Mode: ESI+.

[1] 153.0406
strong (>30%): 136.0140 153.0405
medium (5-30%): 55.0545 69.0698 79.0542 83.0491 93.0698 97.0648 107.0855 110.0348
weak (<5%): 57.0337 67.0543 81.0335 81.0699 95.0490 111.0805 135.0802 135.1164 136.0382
C5H5N4O2+; most likely C5H4N4O2 as [M+H]+. No structure assigned. Confidence 0.90. Elutes at 1.1 min.
Candidates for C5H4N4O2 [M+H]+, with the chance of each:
  Oxypurinol, O=c1nc2[nH][nH]cc-2c(=O)[nH]1, p=0.38
  not listed, p=0.62
Peaks:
  110.0348 C4H4N3O+ (loss of HNCO)
  153.0405 C5H5N4O2+ (precursor)

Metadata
Sample origin: Mus musculus
Instrument: Q Exactive
Project: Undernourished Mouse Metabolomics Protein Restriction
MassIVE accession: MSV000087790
